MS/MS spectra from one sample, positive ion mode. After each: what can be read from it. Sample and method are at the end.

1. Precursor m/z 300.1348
• [70.066,14] C4H8N+
• [113.072,6] C5H9N2O+
• [130.066,73] C9H8N+
• [132.045,23] C8H6NO+
• [139.087,14] C7H11N2O+
• [146.061,22] C9H8NO+
• [155.082,28] C7H11N2O2+
• [157.077,29] C10H9N2+
• [158.060,16] C10H8NO+
• [167.061,17] C11H7N2+
• [167.082,19] C8H11N2O2+
• [175.087,31] C10H11N2O+
• [179.082,9] C9H11N2O2+
• [185.072,16] C11H9N2O+
• [254.130,12] C15H16N3O+ (loss of CH2O2)
• [282.124,100] C16H16N3O2+ (loss of H2O)
• [283.109,34] C16H15N2O3+ (loss of NH3)
• [300.135,51] C16H18N3O3+ (precursor)
-> The ion is C16H18N3O3+. tR 4.1 min.

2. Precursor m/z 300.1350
• [70.066,14] C4H8N+
• [130.065,70] C9H8N+
• [132.045,19] C8H6NO+
• [139.087,15] C7H11N2O+
• [146.061,16] C9H8NO+
• [155.082,26] C7H11N2O2+
• [157.077,37] C10H9N2+
• [158.061,12] C10H8NO+
• [167.061,26] C11H7N2+
• [167.082,24] C8H11N2O2+
• [175.087,38] C10H11N2O+
• [179.083,12] C9H11N2O2+
• [185.072,27] C11H9N2O+
• [223.944,14]
• [254.130,19] C15H16N3O+ (loss of CH2O2)
• [282.124,100] C16H16N3O2+ (loss of H2O)
• [283.109,89] C16H15N2O3+ (loss of NH3)
• [300.135,59] C16H18N3O3+ (precursor)
-> The ion is C16H18N3O3+. tR 4.1 min.

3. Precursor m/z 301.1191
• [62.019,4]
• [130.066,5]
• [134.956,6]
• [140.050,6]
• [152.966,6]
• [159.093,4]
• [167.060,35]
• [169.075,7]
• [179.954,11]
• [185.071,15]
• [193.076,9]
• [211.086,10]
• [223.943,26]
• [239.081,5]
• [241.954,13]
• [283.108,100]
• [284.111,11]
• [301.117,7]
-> No confident match or formula. tR 4.2 min.

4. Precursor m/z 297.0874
• [128.050,8] C9H6N+
• [130.066,18] C9H8N+
• [146.061,23] C9H8NO+
• [155.061,44] C10H7N2+
• [156.065,4]
• [171.057,2]
• [174.055,100] C10H8NO2+
• [175.059,7]
• [199.051,6] C11H7N2O2+ (loss of C5H6O2)
• [269.094,3]
• [297.088,15] C16H13N2O4+ (precursor)
-> Best formula C16H12N2O4 as [M+H]+; not identified further. tR 4.2 min.

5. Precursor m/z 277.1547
• [86.097,100] C5H12N+
• [91.055,17] C7H7+
• [107.050,86] C7H7O+
• [113.035,4] C4H5N2O2+
• [114.044,4]
• [114.092,6] C6H12NO+
• [119.052,8]
• [121.065,5] C8H9O+
• [130.066,9]
• [136.076,79] C8H10NO+
• [137.083,4]
• [171.114,21] C8H15N2O2+
• [204.141,16]
• [249.162,9]
• [277.155,12] C15H21N2O3+ (precursor)
-> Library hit: Cyclo(Tyr-Leu); C15H20N2O3; [M+H]+; CC(C)CC1NC(=O)C(Cc2ccc(O)cc2)NC1=O. A positional isomer or stereoisomer could give the same spectrum. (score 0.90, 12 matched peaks). tR 4.3 min.

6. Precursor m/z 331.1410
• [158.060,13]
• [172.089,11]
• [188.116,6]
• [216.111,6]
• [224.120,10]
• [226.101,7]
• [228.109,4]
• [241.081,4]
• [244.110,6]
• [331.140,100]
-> Unassigned. tR 4.3 min.

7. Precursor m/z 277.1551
• [69.071,5]
• [85.041,4]
• [86.097,88] C5H12N+
• [91.054,17] C7H7+
• [107.049,82] C7H7O+
• [114.043,5]
• [120.084,6]
• [136.076,100] C8H10NO+
• [137.078,4]
• [146.061,5]
• [171.114,9] C8H15N2O2+
• [204.138,16] C13H18NO+ (loss of C2H3NO2)
• [249.160,7]
• [277.155,13] C15H21N2O3+ (precursor)
-> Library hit: Cyclo(Tyr-Leu); C15H20N2O3; [M+H]+; CC(C)CC1NC(=O)C(Cc2ccc(O)cc2)NC1=O. Regioisomers cannot be ruled out by MS2. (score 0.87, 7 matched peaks). tR 4.3 min.

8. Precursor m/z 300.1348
• [70.066,21] C4H8N+
• [130.065,99] C9H8N+
• [132.045,44] C8H6NO+
• [139.088,28] C7H11N2O+
• [146.060,28] C9H8NO+
• [155.083,29] C7H11N2O2+
• [157.077,30] C10H9N2+
• [158.061,53] C10H8NO+
• [167.061,31] C11H7N2+
• [167.083,18] C8H11N2O2+
• [173.072,17] C10H9N2O+
• [175.088,22] C10H11N2O+
• [185.071,15] C11H9N2O+
• [223.943,29]
• [241.956,18]
• [282.125,74] C16H16N3O2+ (loss of H2O)
• [283.108,75] C16H15N2O3+ (loss of NH3)
• [300.134,100] C16H18N3O3+ (precursor)
-> Likely formula C16H17N3O3 ([M+H]+, ion C16H18N3O3+). tR 4.4 min.
Possible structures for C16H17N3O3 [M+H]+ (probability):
- O=C1C2CC3(O)c4ccccc4NC3N2C(=O)C2CCCN12, p=39%
- none of these, p=61%

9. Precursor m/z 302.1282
• [62.019,5]
• [90.948,2]
• [130.066,79] C9H8N+
• [131.069,6]
• [134.958,5]
• [145.076,49] C9H9N2+
• [146.081,2]
• [151.959,3]
• [152.967,7]
• [158.061,100] C10H8NO+
• [159.064,7]
• [167.062,3]
• [168.963,2]
• [179.954,7]
• [185.071,4] C11H9N2O+
• [223.944,25]
• [241.955,11]
• [283.110,10]
-> The ion is C19H16N3O+. Likely class: Quinolines and derivatives. tR 4.4 min.

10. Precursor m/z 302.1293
• [61.010,2]
• [62.019,6]
• [118.927,4]
• [129.058,3]
• [130.066,66] C9H8N+
• [131.069,4]
• [134.958,8]
• [145.077,42] C9H9N2+
• [146.078,3]
• [152.968,11]
• [158.061,100] C10H8NO+
• [159.063,9]
• [167.061,5] C11H7N2+
• [179.954,9]
• [185.070,3]
• [223.943,37]
• [241.954,18]
• [283.108,15]
-> The ion is C19H16N3O+. Likely class: Quinolines and derivatives. tR 4.4 min.

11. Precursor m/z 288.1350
• [70.066,11] C4H8N+
• [79.022,3]
• [92.051,3]
• [94.066,2]
• [98.061,2]
• [118.061,3]
• [120.045,4] C7H6NO+
• [125.072,58] C6H9N2O+
• [126.074,3]
• [132.044,10]
• [146.062,7]
• [153.066,18] C7H9N2O2+
• [154.074,2]
• [174.057,4] C10H8NO2+
• [195.077,100] C9H11N2O3+ (loss of C6H7N)
• [196.083,10]
• [211.144,26]
• [212.154,2]
-> The ion is C15H18N3O3+. tR 4.4 min.

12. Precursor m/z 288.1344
• [70.065,6] C4H8N+
• [79.022,3]
• [118.065,2]
• [120.045,4] C7H6NO+
• [125.071,47] C6H9N2O+
• [126.076,2]
• [132.044,8] C8H6NO+
• [146.061,4] C9H8NO+
• [153.066,13] C7H9N2O2+
• [174.055,5] C10H8NO2+
• [195.077,100] C9H11N2O3+ (loss of C6H7N)
• [196.079,6]
• [211.144,14]
-> The ion is C15H18N3O3+. tR 4.4 min.

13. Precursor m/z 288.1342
• [70.066,8] C4H8N+
• [79.022,3]
• [118.065,3]
• [120.045,6] C7H6NO+
• [125.072,57] C6H9N2O+
• [126.074,2]
• [132.045,8] C8H6NO+
• [146.061,5] C9H8NO+
• [153.066,11] C7H9N2O2+
• [174.055,5]
• [195.077,100] C9H11N2O3+ (loss of C6H7N)
• [196.081,7]
• [211.144,14]
-> The ion is C15H18N3O3+. tR 4.5 min.

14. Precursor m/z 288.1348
• [70.066,9] C4H8N+
• [86.099,2]
• [94.064,2]
• [120.045,6] C7H6NO+
• [125.072,45] C6H9N2O+
• [126.070,2]
• [130.066,5] C9H8N+
• [132.044,10] C8H6NO+
• [146.060,6] C9H8NO+
• [153.066,12] C7H9N2O2+
• [174.057,6]
• [195.077,100] C9H11N2O3+ (loss of C6H7N)
• [196.077,4]
• [211.145,22]
-> The ion is C15H18N3O3+. tR 4.5 min.

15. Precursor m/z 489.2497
• [70.066,2]
• [120.081,11] C8H10N+
• [154.074,8]
• [217.134,5] C13H17N2O+
• [245.129,100] C14H17N2O2+
• [246.132,14]
-> The ion is C28H33N4O4+. Likely class: Carboxylic acids and derivatives. tR 4.6 min.

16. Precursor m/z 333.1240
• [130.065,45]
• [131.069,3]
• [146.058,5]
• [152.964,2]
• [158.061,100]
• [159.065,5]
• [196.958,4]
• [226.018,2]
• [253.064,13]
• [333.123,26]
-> No confident match or formula. tR 4.6 min.

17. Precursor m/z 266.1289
• [136.060,4]
• [145.066,3]
• [154.065,62] C11H8N+
• [155.065,6]
• [181.077,100] C12H9N2+ (loss of C4H7NO)
• [182.080,6]
• [189.034,3]
• [266.129,64] C16H16N3O+ (precursor)
-> The ion is C16H16N3O+. tR 4.6 min.

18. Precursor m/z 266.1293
• [136.063,3]
• [146.072,3]
• [154.065,56] C11H8N+
• [155.065,6]
• [181.077,100] C12H9N2+ (loss of C4H7NO)
• [182.080,12]
• [189.036,4]
• [266.130,79] C16H16N3O+ (precursor)
-> Likely formula C16H15N3O ([M+H]+, ion C16H16N3O+). tR 4.6 min.

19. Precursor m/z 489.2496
• [70.066,2]
• [120.081,17] C8H10N+
• [154.075,7]
• [217.134,3]
• [245.129,100] C14H17N2O2+
• [246.132,13]
-> The ion is C28H33N4O4+. Likely class: Carboxylic acids and derivatives. tR 4.8 min.

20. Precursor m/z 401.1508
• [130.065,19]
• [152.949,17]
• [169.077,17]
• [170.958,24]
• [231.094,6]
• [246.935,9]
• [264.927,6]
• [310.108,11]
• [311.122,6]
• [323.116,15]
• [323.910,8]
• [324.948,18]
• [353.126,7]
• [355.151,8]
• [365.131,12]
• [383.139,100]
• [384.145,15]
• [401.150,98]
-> Not annotated. tR 5.0 min.

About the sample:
Acquired on: ESI-qQTOF Impact II
Run type: medium control
Medium: A1 medium
Method: positive mode LC-MS/MS
Extract: ethyl acetate crude extract
Data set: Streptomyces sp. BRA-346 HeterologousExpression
Keywords: Marine Bacteria, Heterologous Expression, Epoxyketone peptides, Proteasome inhibitors, Metabolomics, NP3_MS_Workflow
Repository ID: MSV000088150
